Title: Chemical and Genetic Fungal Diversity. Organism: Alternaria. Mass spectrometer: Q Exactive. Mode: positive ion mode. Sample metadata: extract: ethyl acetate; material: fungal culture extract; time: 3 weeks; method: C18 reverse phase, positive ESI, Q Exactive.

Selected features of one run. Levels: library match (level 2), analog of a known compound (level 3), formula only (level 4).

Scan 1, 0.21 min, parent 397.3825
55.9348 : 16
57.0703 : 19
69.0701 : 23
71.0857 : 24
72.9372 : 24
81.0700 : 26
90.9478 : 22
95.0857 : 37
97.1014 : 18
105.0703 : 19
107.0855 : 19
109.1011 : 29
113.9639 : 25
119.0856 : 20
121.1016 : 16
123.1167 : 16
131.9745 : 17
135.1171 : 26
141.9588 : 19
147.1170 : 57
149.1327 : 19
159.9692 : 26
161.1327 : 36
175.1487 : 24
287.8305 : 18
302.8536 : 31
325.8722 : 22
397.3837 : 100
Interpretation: The ion is C29H49+.
Peak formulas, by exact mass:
- m/z 397.3837 C29H49+ precursor
- m/z 175.1487 C13H19+
- m/z 161.1327 C12H17+
- m/z 149.1327 C11H17+
- m/z 147.1170 C11H15+
- m/z 135.1171 C10H15+
- m/z 123.1167 C9H15+
- m/z 121.1016 C9H13+
- m/z 119.0856 C9H11+
- m/z 109.1011 C8H13+
- m/z 107.0855 C8H11+
- m/z 105.0703 C8H9+
- m/z 97.1014 C7H13+
- m/z 95.0857 C7H11+
- m/z 81.0700 C6H9+
- m/z 71.0857 C5H11+
- m/z 69.0701 C5H9+
- m/z 57.0703 C4H9+

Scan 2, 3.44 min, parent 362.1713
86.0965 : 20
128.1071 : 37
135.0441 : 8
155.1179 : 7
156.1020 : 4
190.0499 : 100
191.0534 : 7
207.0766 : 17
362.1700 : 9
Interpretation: Best ion formula, uncertain: C18H24N3O5+.
Peak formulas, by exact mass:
- m/z 362.1700 C18H24N3O5+ precursor
- m/z 207.0766 C10H11N2O3+
- m/z 190.0499 C10H8NO3+
- m/z 156.1020 C8H14NO2+
- m/z 155.1179 C8H15N2O+
- m/z 135.0441 C8H7O2+
- m/z 128.1071 C7H14NO+
- m/z 86.0965 C5H12N+

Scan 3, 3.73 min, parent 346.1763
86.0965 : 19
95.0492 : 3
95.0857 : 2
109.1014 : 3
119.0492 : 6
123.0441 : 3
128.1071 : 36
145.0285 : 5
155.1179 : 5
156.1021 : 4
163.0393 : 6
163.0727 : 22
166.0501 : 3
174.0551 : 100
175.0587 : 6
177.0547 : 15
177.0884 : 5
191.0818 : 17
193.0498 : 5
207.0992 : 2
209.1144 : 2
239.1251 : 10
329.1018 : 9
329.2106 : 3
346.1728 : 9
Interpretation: Ion C18H24N3O4+, likely [M+H]+ of C18H23N3O4; structure open.
Peak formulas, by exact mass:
- m/z 346.1728 C18H24N3O4+ precursor
- m/z 193.0498 C10H9O4+
- m/z 191.0818 C10H11N2O2+
- m/z 177.0547 C10H9O3+
- m/z 174.0551 C10H8NO2+
- m/z 163.0393 C9H7O3+
- m/z 156.1021 C8H14NO2+
- m/z 155.1179 C8H15N2O+
- m/z 145.0285 C9H5O2+
- m/z 128.1071 C7H14NO+
- m/z 119.0492 C8H7O+
- m/z 86.0965 C5H12N+

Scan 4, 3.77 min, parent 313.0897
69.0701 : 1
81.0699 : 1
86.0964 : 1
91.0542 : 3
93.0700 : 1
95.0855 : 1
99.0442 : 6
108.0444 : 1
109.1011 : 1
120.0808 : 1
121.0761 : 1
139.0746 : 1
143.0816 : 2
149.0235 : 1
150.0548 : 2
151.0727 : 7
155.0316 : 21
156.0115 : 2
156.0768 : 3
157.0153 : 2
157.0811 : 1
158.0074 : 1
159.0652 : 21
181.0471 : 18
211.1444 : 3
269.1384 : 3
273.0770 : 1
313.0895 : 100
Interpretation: Ion C12H18NaO8+, likely [M+Na]+ of C12H18O8; structure open.
Peak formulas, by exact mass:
- m/z 313.0895 C12H18NaO8+ precursor
- m/z 181.0471 C7H10NaO4+
- m/z 159.0652 C7H11O4+
- m/z 155.0316 C5H8NaO4+
- m/z 151.0727 C7H12NaO2+
- m/z 149.0235 C8H5O3+
- m/z 139.0746 C8H11O2+
- m/z 109.1011 C8H13+
- m/z 99.0442 C5H7O2+
- m/z 95.0855 C7H11+
- m/z 93.0700 C7H9+
- m/z 91.0542 C7H7+
- m/z 81.0699 C6H9+
- m/z 69.0701 C5H9+

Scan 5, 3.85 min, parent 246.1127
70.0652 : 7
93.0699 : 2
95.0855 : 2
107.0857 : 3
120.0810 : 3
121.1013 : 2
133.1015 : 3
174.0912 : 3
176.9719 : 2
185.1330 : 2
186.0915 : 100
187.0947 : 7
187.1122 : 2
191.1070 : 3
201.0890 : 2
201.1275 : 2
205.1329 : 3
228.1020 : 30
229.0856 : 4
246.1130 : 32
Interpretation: The ion is C14H16NO3+.
Peak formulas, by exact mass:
- m/z 246.1130 C14H16NO3+ precursor
- m/z 229.0856 C14H13O3+ (loss of NH3)
- m/z 228.1020 C14H14NO2+ (loss of H2O)
- m/z 186.0915 C12H12NO+ (loss of C2H4O2)
- m/z 70.0652 C4H8N+

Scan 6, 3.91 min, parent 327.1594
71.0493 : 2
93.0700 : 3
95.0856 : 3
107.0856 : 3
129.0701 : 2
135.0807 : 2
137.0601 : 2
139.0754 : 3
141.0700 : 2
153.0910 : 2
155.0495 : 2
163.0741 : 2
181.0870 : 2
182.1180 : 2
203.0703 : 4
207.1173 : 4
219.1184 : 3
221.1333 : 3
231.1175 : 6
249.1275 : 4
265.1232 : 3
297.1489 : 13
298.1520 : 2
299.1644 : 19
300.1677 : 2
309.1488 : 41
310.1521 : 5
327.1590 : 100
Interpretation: The ion is C20H23O4+.
Peak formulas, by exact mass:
- m/z 327.1590 C20H23O4+ precursor
- m/z 309.1488 C20H21O3+ (loss of H2O)
- m/z 299.1644 C19H23O3+ (loss of CO)
- m/z 297.1489 C19H21O3+ (loss of CH2O)
- m/z 265.1232 C18H17O2+ (loss of C2H6O2)
- m/z 249.1275 C18H17O+ (loss of C2H6O3)
- m/z 231.1175 C18H15+ (loss of C2H8O4)
- m/z 221.1333 C17H17+
- m/z 207.1173 C16H15+
- m/z 203.0703 C12H11O3+
- m/z 181.0870 C10H13O3+
- m/z 155.0495 C11H7O+
- m/z 153.0910 C9H13O2+
- m/z 141.0700 C11H9+
- m/z 139.0754 C8H11O2+
- m/z 137.0601 C8H9O2+
- m/z 135.0807 C9H11O+
- m/z 129.0701 C10H9+
- m/z 107.0856 C8H11+
- m/z 95.0856 C7H11+
- m/z 93.0700 C7H9+
- m/z 71.0493 C4H7O+

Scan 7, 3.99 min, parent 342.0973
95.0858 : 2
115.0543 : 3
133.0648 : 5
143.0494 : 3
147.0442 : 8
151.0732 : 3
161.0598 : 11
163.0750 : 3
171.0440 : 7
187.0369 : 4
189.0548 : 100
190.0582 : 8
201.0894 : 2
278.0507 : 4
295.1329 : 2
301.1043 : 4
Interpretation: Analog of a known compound (COc1cc(C=CC=CC(=O)Nc2ccc(O)cc2C(=O)O)ccc1O); mass difference -14.0157, -CH2. So [M+H]+ of C18H15NO6. The link is tentative.
Peak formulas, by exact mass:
- m/z 189.0548 C11H9O3+
- m/z 171.0440 C11H7O2+
- m/z 163.0750 C10H11O2+
- m/z 161.0598 C10H9O2+
- m/z 147.0442 C9H7O2+
- m/z 143.0494 C10H7O+
- m/z 133.0648 C9H9O+
- m/z 115.0543 C9H7+

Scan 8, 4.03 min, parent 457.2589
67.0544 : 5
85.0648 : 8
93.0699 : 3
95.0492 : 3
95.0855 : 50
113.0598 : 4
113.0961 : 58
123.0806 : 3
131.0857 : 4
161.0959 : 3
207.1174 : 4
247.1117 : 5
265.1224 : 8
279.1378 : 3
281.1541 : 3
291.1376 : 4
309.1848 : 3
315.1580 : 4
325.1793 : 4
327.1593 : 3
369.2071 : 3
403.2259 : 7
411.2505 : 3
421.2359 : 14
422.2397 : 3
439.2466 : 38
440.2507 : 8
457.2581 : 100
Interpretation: The ion is C27H37O6+.
Peak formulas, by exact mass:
- m/z 457.2581 C27H37O6+ precursor
- m/z 439.2466 C27H35O5+ (loss of H2O)
- m/z 403.2259 C27H31O3+ (loss of 3 H2O)
- m/z 369.2071 C23H29O4+ (loss of C4H8O2)
- m/z 327.1593 C20H23O4+
- m/z 325.1793 C21H25O3+
- m/z 309.1848 C21H25O2+
- m/z 281.1541 C19H21O2+
- m/z 279.1378 C19H19O2+
- m/z 265.1224 C18H17O2+
- m/z 247.1117 C18H15O+
- m/z 207.1174 C16H15+
- m/z 161.0959 C11H13O+
- m/z 131.0857 C10H11+
- m/z 123.0806 C8H11O+
- m/z 113.0961 C7H13O+
- m/z 113.0598 C6H9O2+
- m/z 95.0855 C7H11+
- m/z 95.0492 C6H7O+
- m/z 93.0699 C7H9+
- m/z 85.0648 C5H9O+
- m/z 67.0544 C5H7+

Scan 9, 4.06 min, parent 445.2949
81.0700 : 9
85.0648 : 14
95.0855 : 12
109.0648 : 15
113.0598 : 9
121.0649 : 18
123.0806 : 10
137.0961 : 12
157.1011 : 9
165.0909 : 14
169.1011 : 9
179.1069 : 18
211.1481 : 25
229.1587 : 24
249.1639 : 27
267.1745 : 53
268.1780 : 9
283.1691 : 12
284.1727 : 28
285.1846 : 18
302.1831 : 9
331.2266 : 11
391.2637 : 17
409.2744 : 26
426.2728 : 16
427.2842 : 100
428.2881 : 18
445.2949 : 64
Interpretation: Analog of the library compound (C=C1CCC2(OC1)OC1CC3C4CC=C5CC(O)CC(OC6OCC(O)C(O)C6O)C5(C)C4CCC3(C)C1(O)C2C); mass difference -132.0423, -C5H8O4. Formula C27H40O5, [M+H]+. The formula is firmer than the structure.
Peak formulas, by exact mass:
- m/z 445.2949 C27H41O5+ precursor
- m/z 427.2842 C27H39O4+ (loss of H2O)
- m/z 409.2744 C27H37O3+ (loss of 2 H2O)
- m/z 391.2637 C27H35O2+ (loss of 3 H2O)
- m/z 285.1846 C19H25O2+
- m/z 267.1745 C19H23O+
- m/z 229.1587 C16H21O+
- m/z 211.1481 C16H19+
- m/z 179.1069 C11H15O2+
- m/z 169.1011 C13H13+
- m/z 165.0909 C10H13O2+
- m/z 157.1011 C12H13+
- m/z 137.0961 C9H13O+
- m/z 123.0806 C8H11O+
- m/z 121.0649 C8H9O+
- m/z 109.0648 C7H9O+
- m/z 95.0855 C7H11+
- m/z 81.0700 C6H9+

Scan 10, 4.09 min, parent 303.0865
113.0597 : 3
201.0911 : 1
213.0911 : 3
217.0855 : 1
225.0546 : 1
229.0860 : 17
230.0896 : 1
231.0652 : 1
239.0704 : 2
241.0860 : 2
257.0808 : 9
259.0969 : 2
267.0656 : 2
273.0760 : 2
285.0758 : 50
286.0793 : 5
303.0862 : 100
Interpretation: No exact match. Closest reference: (R)Semivioxanthin, COc1cc(O)c2c(O)c3c(cc2c1)CC(C)OC3=O ([M+H]+ 275.0914), shifted by +27.9949 (+CO). So [M+H]+ of C16H14O6. Treat the relationship as a lead only.
Peak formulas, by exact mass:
- m/z 303.0862 C16H15O6+ precursor
- m/z 285.0758 C16H13O5+ (loss of H2O)
- m/z 267.0656 C16H11O4+ (loss of 2 H2O)
- m/z 257.0808 C15H13O4+ (loss of CH2O2)
- m/z 239.0704 C15H11O3+ (loss of CH2O2 + H2O)
- m/z 229.0860 C14H13O3+ (loss of C2H2O3)
- m/z 225.0546 C14H9O3+ (loss of C2H6O3)
- m/z 201.0911 C13H13O2+

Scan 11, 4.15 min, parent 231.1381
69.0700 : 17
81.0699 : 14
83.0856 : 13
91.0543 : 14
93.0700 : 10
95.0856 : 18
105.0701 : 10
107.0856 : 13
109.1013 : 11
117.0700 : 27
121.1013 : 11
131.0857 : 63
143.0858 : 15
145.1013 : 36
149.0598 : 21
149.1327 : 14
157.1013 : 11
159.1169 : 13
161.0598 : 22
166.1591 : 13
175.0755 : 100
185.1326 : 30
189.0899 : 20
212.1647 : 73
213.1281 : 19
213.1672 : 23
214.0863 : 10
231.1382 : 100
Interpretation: The ion is C15H19O2+.
Peak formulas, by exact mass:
- m/z 231.1382 C15H19O2+ precursor
- m/z 213.1281 C15H17O+ (loss of H2O)
- m/z 185.1326 C14H17+ (loss of CH2O2)
- m/z 175.0755 C11H11O2+ (loss of C4H8)
- m/z 161.0598 C10H9O2+ (loss of C5H10)
- m/z 159.1169 C12H15+ (loss of C3H4O2)
- m/z 157.1013 C12H13+ (loss of C3H6O2)
- m/z 149.1327 C11H17+ (loss of C4H2O2)
- m/z 149.0598 C9H9O2+ (loss of C6H10)
- m/z 145.1013 C11H13+ (loss of C4H6O2)
- m/z 143.0858 C11H11+ (loss of C4H8O2)
- m/z 131.0857 C10H11+
- m/z 121.1013 C9H13+
- m/z 117.0700 C9H9+
- m/z 109.1013 C8H13+
- m/z 107.0856 C8H11+
- m/z 105.0701 C8H9+
- m/z 95.0856 C7H11+
- m/z 93.0700 C7H9+
- m/z 91.0543 C7H7+
- m/z 83.0856 C6H11+
- m/z 81.0699 C6H9+
- m/z 69.0700 C5H9+

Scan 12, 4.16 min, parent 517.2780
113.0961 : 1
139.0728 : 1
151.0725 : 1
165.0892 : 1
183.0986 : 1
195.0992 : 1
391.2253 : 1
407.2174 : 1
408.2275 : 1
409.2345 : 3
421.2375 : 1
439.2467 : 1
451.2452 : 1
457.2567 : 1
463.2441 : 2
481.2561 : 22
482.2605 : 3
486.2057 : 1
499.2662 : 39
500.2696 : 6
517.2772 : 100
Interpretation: Ion C27H42NaO8+, likely [M+Na]+ of C27H42O8; structure open.
Peak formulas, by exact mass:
- m/z 517.2772 C27H42NaO8+ precursor
- m/z 499.2662 C27H40NaO7+ (loss of H2O)
- m/z 409.2345 C24H34NaO4+

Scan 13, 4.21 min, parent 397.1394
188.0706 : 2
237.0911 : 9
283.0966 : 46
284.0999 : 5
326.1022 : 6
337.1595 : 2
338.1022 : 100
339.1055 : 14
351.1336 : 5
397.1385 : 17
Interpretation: Best ion formula, uncertain: C21H21N2O6+.
Peak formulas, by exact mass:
- m/z 397.1385 C21H21N2O6+ precursor
- m/z 351.1336 C20H19N2O4+ (loss of CH2O2)
- m/z 338.1022 C19H16NO5+ (loss of C2H5NO)
- m/z 326.1022 C18H16NO5+ (loss of C3H5NO)
- m/z 283.0966 C17H15O4+
- m/z 237.0911 C16H13O2+

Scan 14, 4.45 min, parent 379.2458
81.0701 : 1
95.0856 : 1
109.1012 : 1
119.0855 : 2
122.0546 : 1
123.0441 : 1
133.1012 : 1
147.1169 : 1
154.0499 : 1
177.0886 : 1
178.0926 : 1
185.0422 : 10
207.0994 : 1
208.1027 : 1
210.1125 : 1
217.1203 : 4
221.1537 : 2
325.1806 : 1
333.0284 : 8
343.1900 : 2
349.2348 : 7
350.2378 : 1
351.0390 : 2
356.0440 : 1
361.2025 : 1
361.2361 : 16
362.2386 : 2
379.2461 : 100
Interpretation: Ion C20H36NaO5+, likely [M+Na]+ of C20H36O5; structure open.
Peak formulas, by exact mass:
- m/z 379.2461 C20H36NaO5+ precursor
- m/z 361.2361 C20H34NaO4+ (loss of H2O)
- m/z 349.2348 C19H34NaO4+ (loss of CH2O)
- m/z 221.1537 C14H21O2+
- m/z 217.1203 C12H18NaO2+
- m/z 207.0994 C10H16NaO3+
- m/z 185.0422 C6H10NaO5+
- m/z 177.0886 C9H14NaO2+
- m/z 147.1169 C11H15+
- m/z 133.1012 C10H13+
- m/z 123.0441 C7H7O2+
- m/z 119.0855 C9H11+
- m/z 109.1012 C8H13+
- m/z 95.0856 C7H11+
- m/z 81.0701 C6H9+

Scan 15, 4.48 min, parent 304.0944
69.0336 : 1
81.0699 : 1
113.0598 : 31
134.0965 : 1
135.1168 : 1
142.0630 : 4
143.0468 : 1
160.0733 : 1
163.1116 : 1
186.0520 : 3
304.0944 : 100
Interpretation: Ion C17H15NNaO3+, likely [M+Na]+ of C17H15NO3; structure open. Another ion of the same compound would help confirm this.
Peak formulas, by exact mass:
- m/z 304.0944 C17H15NNaO3+ precursor
- m/z 186.0520 C9H9NNaO2+
- m/z 143.0468 C8H8NaO+
- m/z 142.0630 C8H9NNa+
- m/z 113.0598 C6H9O2+

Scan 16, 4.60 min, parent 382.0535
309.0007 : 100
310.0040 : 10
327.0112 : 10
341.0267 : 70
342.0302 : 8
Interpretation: The ion is C17H13NNaO8+. Another ion of the same compound would help confirm this.
Peak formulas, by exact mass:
- m/z 341.0267 C15H10NaO8+ (loss of C2H3N)
- m/z 327.0112 C14H8NaO8+ (loss of C3H5N)

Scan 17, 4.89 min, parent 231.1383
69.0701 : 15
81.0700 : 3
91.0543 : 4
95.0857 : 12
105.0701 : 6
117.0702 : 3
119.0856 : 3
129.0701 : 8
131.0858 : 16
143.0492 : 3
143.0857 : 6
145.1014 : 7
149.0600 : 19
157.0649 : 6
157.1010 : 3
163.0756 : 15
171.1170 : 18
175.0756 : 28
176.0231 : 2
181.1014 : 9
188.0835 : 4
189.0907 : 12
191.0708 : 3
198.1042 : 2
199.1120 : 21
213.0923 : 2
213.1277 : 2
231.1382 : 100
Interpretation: The ion is C15H19O2+.
Peak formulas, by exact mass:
- m/z 231.1382 C15H19O2+ precursor
- m/z 213.1277 C15H17O+ (loss of H2O)
- m/z 199.1120 C14H15O+ (loss of CH4O)
- m/z 189.0907 C12H13O2+ (loss of C3H6)
- m/z 188.0835 C12H12O2+•
- m/z 181.1014 C14H13+ (loss of CH6O2)
- m/z 175.0756 C11H11O2+ (loss of C4H8)
- m/z 171.1170 C13H15+ (loss of C2H4O2)
- m/z 163.0756 C10H11O2+ (loss of C5H8)
- m/z 157.1010 C12H13+ (loss of C3H6O2)
- m/z 157.0649 C11H9O+ (loss of C4H10O)
- m/z 149.0600 C9H9O2+ (loss of C6H10)
- m/z 145.1014 C11H13+ (loss of C4H6O2)
- m/z 143.0857 C11H11+ (loss of C4H8O2)
- m/z 143.0492 C10H7O+ (loss of C5H12O)
- m/z 131.0858 C10H11+
- m/z 129.0701 C10H9+
- m/z 119.0856 C9H11+
- m/z 117.0702 C9H9+
- m/z 105.0701 C8H9+
- m/z 95.0857 C7H11+
- m/z 91.0543 C7H7+
- m/z 81.0700 C6H9+
- m/z 69.0701 C5H9+

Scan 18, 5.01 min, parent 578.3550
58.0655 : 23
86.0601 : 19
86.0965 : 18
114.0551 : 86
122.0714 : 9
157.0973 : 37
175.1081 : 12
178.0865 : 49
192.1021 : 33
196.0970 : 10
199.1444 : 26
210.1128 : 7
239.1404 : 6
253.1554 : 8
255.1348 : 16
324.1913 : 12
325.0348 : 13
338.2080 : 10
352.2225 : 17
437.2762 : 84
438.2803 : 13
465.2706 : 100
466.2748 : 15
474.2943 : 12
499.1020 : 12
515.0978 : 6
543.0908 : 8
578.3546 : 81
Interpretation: Formula C29H47N5O7, ion [M+H]+. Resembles destruxin A (C=CCC1OC(=O)CCNC(=O)C(C)N(C)C(=O)C(C(C)C)N(C)C(=O)C(C(C)CC)NC(=O)C2CCCN2C1=O) but not peak for peak; possibly an isomer.
Peak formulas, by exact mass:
- m/z 578.3546 C29H48N5O7+ precursor
- m/z 465.2706 C23H37N4O6+
- m/z 437.2762 C22H37N4O5+
- m/z 352.2225 C18H30N3O4+
- m/z 338.2080 C17H28N3O4+
- m/z 324.1913 C16H26N3O4+
- m/z 255.1348 C12H19N2O4+
- m/z 199.1444 C10H19N2O2+
- m/z 196.0970 C10H14NO3+
- m/z 178.0865 C10H12NO2+
- m/z 175.1081 C7H15N2O3+
- m/z 157.0973 C7H13N2O2+
- m/z 114.0551 C5H8NO2+
- m/z 86.0965 C5H12N+
- m/z 86.0601 C4H8NO+
- m/z 58.0655 C3H8N+

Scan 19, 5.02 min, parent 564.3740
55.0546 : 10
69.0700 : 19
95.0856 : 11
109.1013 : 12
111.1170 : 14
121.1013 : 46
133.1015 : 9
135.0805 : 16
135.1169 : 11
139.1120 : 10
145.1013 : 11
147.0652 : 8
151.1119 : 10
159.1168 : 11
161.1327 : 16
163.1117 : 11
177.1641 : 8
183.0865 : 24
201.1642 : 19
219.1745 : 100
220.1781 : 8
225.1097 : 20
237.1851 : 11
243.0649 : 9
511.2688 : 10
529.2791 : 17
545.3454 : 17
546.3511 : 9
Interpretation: Ion C28H54NO10+, likely [M+NH4]+ of C28H50O10; structure open. Class: Prenol lipids.
Peak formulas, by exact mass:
- m/z 243.0649 C14H11O4+
- m/z 237.1851 C15H25O2+
- m/z 219.1745 C15H23O+
- m/z 201.1642 C15H21+
- m/z 183.0865 C6H15O6+
- m/z 177.1641 C13H21+
- m/z 163.1117 C11H15O+
- m/z 161.1327 C12H17+
- m/z 159.1168 C12H15+
- m/z 151.1119 C10H15O+
- m/z 147.0652 C6H11O4+
- m/z 145.1013 C11H13+
- m/z 139.1120 C9H15O+
- m/z 135.1169 C10H15+
- m/z 135.0805 C9H11O+
- m/z 133.1015 C10H13+
- m/z 121.1013 C9H13+
- m/z 111.1170 C8H15+
- m/z 109.1013 C8H13+
- m/z 95.0856 C7H11+
- m/z 69.0700 C5H9+
- m/z 55.0546 C4H7+

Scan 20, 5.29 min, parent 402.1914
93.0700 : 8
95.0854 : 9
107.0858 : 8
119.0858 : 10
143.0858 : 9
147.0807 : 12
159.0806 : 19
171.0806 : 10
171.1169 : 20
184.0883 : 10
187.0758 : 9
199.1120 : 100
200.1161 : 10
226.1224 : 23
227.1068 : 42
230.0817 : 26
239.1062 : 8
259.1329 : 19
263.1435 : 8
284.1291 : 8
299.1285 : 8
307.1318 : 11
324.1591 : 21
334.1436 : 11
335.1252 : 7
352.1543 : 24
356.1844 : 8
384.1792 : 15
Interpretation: Ion C22H28NO6+, likely [M+H]+ of C22H27NO6; structure open.
Peak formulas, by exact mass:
- m/z 352.1543 C21H22NO4+ (loss of CH6O2)
- m/z 334.1436 C21H20NO3+ (loss of CH8O3)
- m/z 324.1591 C20H22NO3+ (loss of C2H6O3)
- m/z 299.1285 C18H19O4+
- m/z 284.1291 C17H18NO3+
- m/z 263.1435 C19H19O+
- m/z 259.1329 C16H19O3+
- m/z 239.1062 C16H15O2+
- m/z 230.0817 C13H12NO3+
- m/z 227.1068 C15H15O2+
- m/z 226.1224 C15H16NO+
- m/z 199.1120 C14H15O+
- m/z 187.0758 C12H11O2+
- m/z 171.1169 C13H15+
- m/z 171.0806 C12H11O+
- m/z 159.0806 C11H11O+
- m/z 147.0807 C10H11O+
- m/z 143.0858 C11H11+
- m/z 119.0858 C9H11+
- m/z 107.0858 C8H11+
- m/z 95.0854 C7H11+
- m/z 93.0700 C7H9+
Structure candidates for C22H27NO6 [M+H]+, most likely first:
- 0.32 Lucilactaene, CC=C(C=C(C)C=CC=CC=C(C)C(=O)C1C(O)=NC2(O)CCOC12)C(=O)OC
- 0.15 CC=C(C=C(C)C=CC=CC=C(C)C(=O)C12OC1C(CCO)NC2=O)C(=O)OC
- 0.53 other

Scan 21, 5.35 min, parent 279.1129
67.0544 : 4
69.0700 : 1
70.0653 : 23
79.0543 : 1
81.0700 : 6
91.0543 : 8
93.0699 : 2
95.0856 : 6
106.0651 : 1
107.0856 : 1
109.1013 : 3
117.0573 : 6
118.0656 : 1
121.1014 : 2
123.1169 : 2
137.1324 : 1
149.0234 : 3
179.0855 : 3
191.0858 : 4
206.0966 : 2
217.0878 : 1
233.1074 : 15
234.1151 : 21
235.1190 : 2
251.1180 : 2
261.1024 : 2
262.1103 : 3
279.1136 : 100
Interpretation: Ion C17H15N2O2+, likely [M+H]+ of C17H14N2O2; structure open.
Peak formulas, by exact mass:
- m/z 279.1136 C17H15N2O2+ precursor
- m/z 262.1103 C17H14N2O+•
- m/z 261.1024 C17H13N2O+ (loss of H2O)
- m/z 251.1180 C16H15N2O+ (loss of CO)
- m/z 234.1151 C16H14N2+•
- m/z 233.1074 C16H13N2+ (loss of CH2O2)
- m/z 206.0966 C15H12N+ (loss of C2H3NO2)
- m/z 191.0858 C15H11+ (loss of C2H4N2O2)
- m/z 179.0855 C14H11+
- m/z 118.0656 C8H8N+
- m/z 117.0573 C8H7N+•
- m/z 106.0651 C7H8N+
- m/z 93.0699 C7H9+
- m/z 91.0543 C7H7+
- m/z 81.0700 C6H9+
- m/z 79.0543 C6H7+
- m/z 70.0653 C4H8N+
- m/z 69.0700 C5H9+
- m/z 67.0544 C5H7+

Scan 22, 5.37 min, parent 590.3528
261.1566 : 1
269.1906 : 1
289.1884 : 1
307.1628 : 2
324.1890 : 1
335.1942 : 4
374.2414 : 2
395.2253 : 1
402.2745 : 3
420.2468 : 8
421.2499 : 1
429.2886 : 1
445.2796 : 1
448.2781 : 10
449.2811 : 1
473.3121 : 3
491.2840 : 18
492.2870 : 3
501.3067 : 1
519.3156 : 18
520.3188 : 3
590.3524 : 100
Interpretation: Ion C28H49N5NaO7+, likely [M+Na]+ of C28H49N5O7; structure open. Class: Peptidomimetics.
Peak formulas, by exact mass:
- m/z 590.3524 C28H49N5NaO7+ precursor
- m/z 519.3156 C25H44N4NaO6+ (loss of C3H5NO)
- m/z 491.2840 C23H40N4NaO6+ (loss of C5H9NO)
- m/z 473.3121 C26H41N4O4+
- m/z 335.1942 C16H28N2NaO4+
- m/z 307.1628 C14H24N2NaO4+
- m/z 289.1884 C15H26N2NaO2+
- m/z 269.1906 C19H25O+
